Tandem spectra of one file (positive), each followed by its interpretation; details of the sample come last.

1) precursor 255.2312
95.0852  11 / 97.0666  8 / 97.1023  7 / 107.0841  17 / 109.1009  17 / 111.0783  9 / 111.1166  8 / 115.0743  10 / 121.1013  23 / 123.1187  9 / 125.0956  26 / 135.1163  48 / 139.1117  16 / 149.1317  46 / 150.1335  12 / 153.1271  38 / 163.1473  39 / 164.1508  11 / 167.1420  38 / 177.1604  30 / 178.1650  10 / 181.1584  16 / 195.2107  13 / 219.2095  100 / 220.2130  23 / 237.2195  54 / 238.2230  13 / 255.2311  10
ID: Ion formula C16H31O2+; adduct and structure open. Retention 7.4 min.
Assigned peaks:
95.0852 = C7H11+
109.1009 = C8H13+
111.1166 = C8H15+
115.0743 = C6H11O2+
121.1013 = C9H13+
125.0956 = C8H13O+
135.1163 = C10H15+
139.1117 = C9H15O+
153.1271 = C10H17O+
167.1420 = C11H19O+ (C5H12O lost)
181.1584 = C12H21O+ (C4H10O lost)
195.2107 = C14H27+ (C2H4O2 lost)
219.2095 = C16H27+ (2 H2O lost)
237.2195 = C16H29O+ (H2O lost)
255.2311 = precursor

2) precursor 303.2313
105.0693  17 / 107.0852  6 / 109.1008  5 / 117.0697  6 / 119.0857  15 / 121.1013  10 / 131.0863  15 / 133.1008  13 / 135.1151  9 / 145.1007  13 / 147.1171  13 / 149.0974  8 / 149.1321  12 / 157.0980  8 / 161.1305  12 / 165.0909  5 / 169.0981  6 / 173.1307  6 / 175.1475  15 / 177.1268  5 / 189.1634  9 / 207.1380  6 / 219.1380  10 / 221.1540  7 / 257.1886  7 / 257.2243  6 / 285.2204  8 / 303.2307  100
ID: Ion formula C20H31O2+; adduct and structure open. Retention 7.1 min.
Assigned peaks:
105.0693 = C8H9+
107.0852 = C8H11+
109.1008 = C8H13+
117.0697 = C9H9+
119.0857 = C9H11+
121.1013 = C9H13+
133.1008 = C10H13+
145.1007 = C11H13+
147.1171 = C11H15+
149.1321 = C11H17+
165.0909 = C10H13O2+
175.1475 = C13H19+
177.1268 = C12H17O+
189.1634 = C14H21+
207.1380 = C13H19O2+ (C7H12 lost)
219.1380 = C14H19O2+ (C6H12 lost)
221.1540 = C14H21O2+ (C6H10 lost)
257.1886 = C18H25O+ (C2H6O lost)
257.2243 = C19H29+ (CH2O2 lost)
285.2204 = C20H29O+ (H2O lost)
303.2307 = precursor

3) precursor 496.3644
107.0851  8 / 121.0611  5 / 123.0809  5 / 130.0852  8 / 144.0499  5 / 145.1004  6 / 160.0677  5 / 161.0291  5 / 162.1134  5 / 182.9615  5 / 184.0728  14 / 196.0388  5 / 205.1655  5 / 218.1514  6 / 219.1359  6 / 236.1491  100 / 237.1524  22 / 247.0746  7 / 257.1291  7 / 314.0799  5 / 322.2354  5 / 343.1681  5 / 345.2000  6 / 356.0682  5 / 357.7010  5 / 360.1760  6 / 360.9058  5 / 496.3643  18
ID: Level 3: LDGTS 18:3 | C28H49NO6 | [M+H]+. Retention 4.8 min.
Assigned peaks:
107.0851 = C8H11+
123.0809 = C8H11O+
130.0852 = C6H12NO2+
145.1004 = C11H13+
236.1491 = C10H22NO5+
322.2354 = C19H32NO3+
496.3643 = precursor

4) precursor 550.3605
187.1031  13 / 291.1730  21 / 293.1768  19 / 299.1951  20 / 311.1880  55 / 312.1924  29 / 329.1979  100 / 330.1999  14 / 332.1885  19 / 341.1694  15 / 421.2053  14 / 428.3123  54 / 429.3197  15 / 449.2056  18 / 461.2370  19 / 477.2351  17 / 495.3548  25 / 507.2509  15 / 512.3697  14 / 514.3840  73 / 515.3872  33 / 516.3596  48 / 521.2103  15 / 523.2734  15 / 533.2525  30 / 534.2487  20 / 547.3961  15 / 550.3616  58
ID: Not annotated. Retention 7.5 min.

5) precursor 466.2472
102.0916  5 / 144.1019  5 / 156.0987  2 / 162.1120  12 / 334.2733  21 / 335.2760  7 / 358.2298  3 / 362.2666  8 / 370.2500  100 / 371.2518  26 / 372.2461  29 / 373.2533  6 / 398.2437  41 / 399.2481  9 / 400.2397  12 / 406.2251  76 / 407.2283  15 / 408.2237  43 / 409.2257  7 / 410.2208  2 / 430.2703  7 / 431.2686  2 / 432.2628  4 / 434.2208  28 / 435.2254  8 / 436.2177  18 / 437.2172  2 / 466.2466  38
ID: Likely formula C23H41Cl2NO4 ([M+H]+, ion C23H42Cl2NO4+). Likely class: Fatty Acyls. Retention 7.1 min.
Candidates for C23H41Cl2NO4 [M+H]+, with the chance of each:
Columbamide A, COCC(COC(C)=O)N(C)C(=O)CCC=CCCCCC(Cl)CCCCCCCl 30%
CCCCCCC(Cl)C(Cl)CCCCC=CCC(=O)N(C)C(COC)COC(C)=O (in silico) 5%
other 65%
Assigned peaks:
102.0916 = C5H12NO+
144.1019 = C7H14NO2+
162.1120 = C7H16NO3+
334.2733 = C21H36NO2+
370.2500 = C21H37ClNO2+ (C2H5ClO2 lost)
398.2437 = C22H37ClNO3+ (CH5ClO lost)
406.2251 = C21H38Cl2NO2+ (C2H4O2 lost)
430.2703 = C23H41ClNO4+ (HCl lost)
434.2208 = C22H38Cl2NO3+ (CH4O lost)
466.2466 = precursor

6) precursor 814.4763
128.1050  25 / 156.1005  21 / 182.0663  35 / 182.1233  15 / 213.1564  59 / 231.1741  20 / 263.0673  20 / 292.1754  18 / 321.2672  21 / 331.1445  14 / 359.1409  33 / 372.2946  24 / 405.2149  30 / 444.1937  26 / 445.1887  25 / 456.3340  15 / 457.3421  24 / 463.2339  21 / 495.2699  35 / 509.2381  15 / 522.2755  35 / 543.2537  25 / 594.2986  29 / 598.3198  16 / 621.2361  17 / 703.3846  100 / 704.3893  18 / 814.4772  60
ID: Unassigned. Retention 5.8 min.

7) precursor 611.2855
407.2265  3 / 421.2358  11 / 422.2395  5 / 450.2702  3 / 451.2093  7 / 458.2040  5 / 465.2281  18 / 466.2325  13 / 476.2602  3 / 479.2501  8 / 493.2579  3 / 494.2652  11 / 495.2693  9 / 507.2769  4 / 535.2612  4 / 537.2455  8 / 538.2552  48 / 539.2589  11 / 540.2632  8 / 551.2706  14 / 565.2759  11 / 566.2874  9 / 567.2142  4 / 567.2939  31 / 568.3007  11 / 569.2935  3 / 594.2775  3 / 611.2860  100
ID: Likely formula C35H38N4O6 ([M+H]+, ion C35H39N4O6+). Likely class: Tetrapyrroles and derivatives. Retention 5.5 min.
Assigned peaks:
407.2265 = C20H31N4O5+
458.2040 = C27H28N3O4+
465.2281 = C29H29N4O2+
466.2325 = C26H32N3O5+
479.2501 = C28H35N2O5+
537.2455 = C32H33N4O4+ (C3H6O2 lost)
538.2552 = C34H36NO5+ (CH3N3O lost)
566.2874 = C34H38N4O4+•
567.2939 = C34H39N4O4+ (CO2 lost)
611.2860 = precursor

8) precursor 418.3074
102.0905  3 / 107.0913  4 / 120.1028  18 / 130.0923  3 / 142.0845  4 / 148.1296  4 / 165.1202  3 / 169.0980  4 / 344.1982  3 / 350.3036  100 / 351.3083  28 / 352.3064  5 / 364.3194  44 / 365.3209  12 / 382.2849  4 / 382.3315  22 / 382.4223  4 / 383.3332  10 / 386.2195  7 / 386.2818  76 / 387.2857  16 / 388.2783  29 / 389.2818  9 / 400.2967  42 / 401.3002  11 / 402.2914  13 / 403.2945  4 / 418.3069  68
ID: Likely formula C23H44ClNO3 ([M+H]+, ion C23H45ClNO3+). Likely class: Fatty Acyls. Retention 7.6 min.
Candidates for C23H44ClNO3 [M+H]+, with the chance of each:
Columbamide H, CCCCCCCCC(Cl)CCCCC=CCCC(=O)N(C)C(CO)COC 10%
other 90%
Assigned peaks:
350.3036 = C22H40NO2+ (CH5ClO lost)
364.3194 = C23H42NO2+ (H3ClO lost)
382.2849 = C23H41ClNO+ (2 H2O lost)
382.3315 = C23H44NO3+ (HCl lost)
386.2818 = C22H41ClNO2+ (CH4O lost)
400.2967 = C23H43ClNO2+ (H2O lost)
418.3069 = precursor

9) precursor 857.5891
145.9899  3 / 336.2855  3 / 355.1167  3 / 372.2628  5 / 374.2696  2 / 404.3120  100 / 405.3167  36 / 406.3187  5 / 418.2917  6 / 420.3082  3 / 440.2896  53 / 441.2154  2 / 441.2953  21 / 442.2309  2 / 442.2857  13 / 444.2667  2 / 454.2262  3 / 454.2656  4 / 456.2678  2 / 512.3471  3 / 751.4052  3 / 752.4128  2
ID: Likely formula C23H44ClNO3 ([2M+Na]+, ion C46H88Cl2N2NaO6+). Likely class: Fatty Acyls. This ion alone may not settle the call. Retention 7.7 min.
Assigned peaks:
372.2628 = C19H40ClNNaO2+
404.3120 = C23H43NNaO3+
454.2656 = C23H42ClNNaO4+

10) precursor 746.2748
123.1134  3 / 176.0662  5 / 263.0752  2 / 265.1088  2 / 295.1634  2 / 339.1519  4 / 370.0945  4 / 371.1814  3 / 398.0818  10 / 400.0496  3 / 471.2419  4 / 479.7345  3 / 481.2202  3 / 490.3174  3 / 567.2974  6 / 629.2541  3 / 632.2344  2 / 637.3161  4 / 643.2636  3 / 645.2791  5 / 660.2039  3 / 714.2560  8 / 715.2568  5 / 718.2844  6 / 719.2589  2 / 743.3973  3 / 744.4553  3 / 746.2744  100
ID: No confident match or formula. Retention 6.2 min.

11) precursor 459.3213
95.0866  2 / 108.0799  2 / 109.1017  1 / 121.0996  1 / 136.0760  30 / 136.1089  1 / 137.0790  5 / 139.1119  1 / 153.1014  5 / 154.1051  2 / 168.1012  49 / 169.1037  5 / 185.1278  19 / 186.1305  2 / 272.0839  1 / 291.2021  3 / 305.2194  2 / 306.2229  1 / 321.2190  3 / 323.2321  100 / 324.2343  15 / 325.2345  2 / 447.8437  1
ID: Likely formula C27H42N2O4 ([M+H]+, ion C27H43N2O4+). Likely class: Carboxylic acids and derivatives. Retention 5.5 min.
Candidates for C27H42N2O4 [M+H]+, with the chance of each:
C#CCCCCC(C)C(=O)NCCCCC1C(OC)=CC(=O)N1C(=O)C(C)CCCCC=C 45%
other 55%
Assigned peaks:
136.0760 = C8H10NO+
153.1014 = C8H13N2O+
168.1012 = C9H14NO2+
185.1278 = C9H17N2O2+
323.2321 = C18H31N2O3+

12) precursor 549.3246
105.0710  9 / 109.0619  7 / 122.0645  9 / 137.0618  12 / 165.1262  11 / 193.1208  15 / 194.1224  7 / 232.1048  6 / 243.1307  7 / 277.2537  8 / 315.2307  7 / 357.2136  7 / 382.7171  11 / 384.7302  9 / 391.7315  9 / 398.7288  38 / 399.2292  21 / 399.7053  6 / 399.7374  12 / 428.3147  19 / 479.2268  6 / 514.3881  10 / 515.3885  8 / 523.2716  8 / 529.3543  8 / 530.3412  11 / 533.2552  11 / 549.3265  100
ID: No annotation. Retention 7.2 min.

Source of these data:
Organism or sample type: Alcyonacea (coral)
Acquired on: maXis 4G
Preparation in this study: Extracts analysed on a maXis 4G Q-TOF mass spectrometer.
Method: maXis 4G, LC-MS/MS
Material: coral extract
Data set: SIO coral
MassIVE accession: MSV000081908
